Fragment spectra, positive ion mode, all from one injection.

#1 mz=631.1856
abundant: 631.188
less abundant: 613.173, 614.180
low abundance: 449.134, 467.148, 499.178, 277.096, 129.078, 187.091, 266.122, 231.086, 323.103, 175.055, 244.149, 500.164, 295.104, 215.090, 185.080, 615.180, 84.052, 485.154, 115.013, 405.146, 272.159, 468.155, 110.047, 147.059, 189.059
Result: Best formula C33H23FN8O5 as [M+H]+; not identified further. tR 50 s.
Peaks: 631.188 C33H24FN8O5+ (precursor) | 614.180 C33H23FN8O4+• | 613.173 C33H22FN8O4+ loss of H2O | 187.091 C13H12F+ | 115.013 C3H3N2O3+

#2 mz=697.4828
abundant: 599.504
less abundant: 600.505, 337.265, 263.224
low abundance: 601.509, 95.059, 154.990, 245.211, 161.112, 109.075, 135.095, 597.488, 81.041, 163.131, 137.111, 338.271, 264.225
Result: C39H70O8P+; most likely C39H69O8P as [M+H]+. No structure assigned. Likely class: Glycerophospholipids. (p = 0.93). tR 560 s.
Peaks: 599.504 C39H67O4+ loss of H3PO4 | 597.488 C39H65O4+ loss of H5O4P | 245.211 C14H29O3+ | 154.990 C6H4O3P+

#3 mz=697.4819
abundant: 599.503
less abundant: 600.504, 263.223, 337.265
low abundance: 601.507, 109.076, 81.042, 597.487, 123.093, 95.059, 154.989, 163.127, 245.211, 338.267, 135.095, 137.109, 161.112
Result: C39H70O8P+; most likely C39H69O8P as [M+H]+. No structure assigned. Likely class: Glycerophospholipids. (p = 0.93). tR 559 s.
Peaks: 599.503 C39H67O4+ loss of H3PO4 | 597.487 C39H65O4+ loss of H5O4P | 245.211 C14H29O3+ | 154.989 C6H4O3P+

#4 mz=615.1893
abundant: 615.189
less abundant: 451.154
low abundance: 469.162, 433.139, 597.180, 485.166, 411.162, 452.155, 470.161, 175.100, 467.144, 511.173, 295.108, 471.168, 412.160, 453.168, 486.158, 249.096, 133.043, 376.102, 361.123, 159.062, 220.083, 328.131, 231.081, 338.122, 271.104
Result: Level 4: C30H29F3N4O5S | [M+H]+. tR 75 s.
Peaks: 615.189 C30H30F3N4O5S+ (precursor) | 597.180 C30H28F3N4O4S+ loss of H2O | 133.043 C4H9N2OS+

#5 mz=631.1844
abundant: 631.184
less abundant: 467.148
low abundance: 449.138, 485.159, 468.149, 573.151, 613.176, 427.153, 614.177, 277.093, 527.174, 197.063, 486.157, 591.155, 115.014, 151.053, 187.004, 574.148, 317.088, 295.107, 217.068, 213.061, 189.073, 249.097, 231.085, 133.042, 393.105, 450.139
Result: Ion C22H26F3N10O9+; neutral C22H25F3N10O9, RDBE 14; structure open. tR 60 s.
Peaks: 631.184 C22H26F3N10O9+ (precursor) | 591.155 C19H22F3N10O9+ loss of C3H4 | 573.151 C20H22F3N9O8+• | 115.014 C3H3N2O3+

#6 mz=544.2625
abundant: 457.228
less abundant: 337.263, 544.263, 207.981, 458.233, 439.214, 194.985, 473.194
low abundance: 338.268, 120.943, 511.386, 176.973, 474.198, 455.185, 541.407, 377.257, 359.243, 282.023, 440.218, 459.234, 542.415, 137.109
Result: No annotation. tR 285 s.

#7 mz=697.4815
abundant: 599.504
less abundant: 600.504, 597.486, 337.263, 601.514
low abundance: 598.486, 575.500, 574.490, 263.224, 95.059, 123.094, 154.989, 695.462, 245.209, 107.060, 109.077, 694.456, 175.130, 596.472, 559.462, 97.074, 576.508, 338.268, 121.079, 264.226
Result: C39H70O8P+; most likely C39H69O8P as [M+H]+. No structure assigned. Likely class: Glycerophospholipids. (p = 0.93). tR 551 s.
Peaks: 599.504 C39H67O4+ loss of H3PO4 | 597.486 C39H65O4+ loss of H5O4P | 154.989 C6H4O3P+

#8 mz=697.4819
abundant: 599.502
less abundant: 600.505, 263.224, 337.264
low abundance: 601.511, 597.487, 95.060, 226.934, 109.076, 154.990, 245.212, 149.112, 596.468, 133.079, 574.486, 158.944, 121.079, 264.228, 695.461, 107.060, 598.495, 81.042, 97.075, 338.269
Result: C39H70O8P+; most likely C39H69O8P as [M+H]+. No structure assigned. Likely class: Glycerophospholipids. (p = 0.92). tR 556 s.
Peaks: 599.502 C39H67O4+ loss of H3PO4 | 597.487 C39H65O4+ loss of H5O4P | 245.212 C14H29O3+ | 154.990 C6H4O3P+

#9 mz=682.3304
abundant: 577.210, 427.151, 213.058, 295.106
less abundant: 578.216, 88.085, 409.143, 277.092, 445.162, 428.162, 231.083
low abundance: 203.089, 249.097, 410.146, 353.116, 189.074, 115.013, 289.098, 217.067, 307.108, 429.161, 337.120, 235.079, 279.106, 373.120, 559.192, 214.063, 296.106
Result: Best formula C36H40FN9O4 as [M+H]+; not identified further. tR 32 s.
Peaks: 577.210 C33H28FN5O4+• | 445.162 C23H21N6O4+ | 277.092 C12H13N4O4+ | 249.097 C9H11N7O2+• | 231.083 C6H11N6O4+ | 115.013 C3H3N2O3+

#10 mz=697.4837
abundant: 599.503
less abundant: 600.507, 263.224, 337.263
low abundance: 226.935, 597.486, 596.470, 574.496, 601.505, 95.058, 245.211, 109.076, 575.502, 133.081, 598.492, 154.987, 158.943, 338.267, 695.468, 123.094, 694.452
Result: C39H70O8P+; most likely C39H69O8P as [M+H]+. No structure assigned. Likely class: Glycerophospholipids. (p = 0.93). tR 554 s.
Peaks: 599.503 C39H67O4+ loss of H3PO4 | 597.486 C39H65O4+ loss of H5O4P | 575.502 C37H67O4+ loss of C2H3O4P | 245.211 C14H29O3+

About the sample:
Sample origin: Xerocomellus atropurpureus
Mass spectrometer: impact HD
Setting: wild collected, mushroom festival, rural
Extract: methanol
Material: mushroom fruiting body tissue
Title: Mount Pisgah Mushrooms 2019 Samples
MassIVE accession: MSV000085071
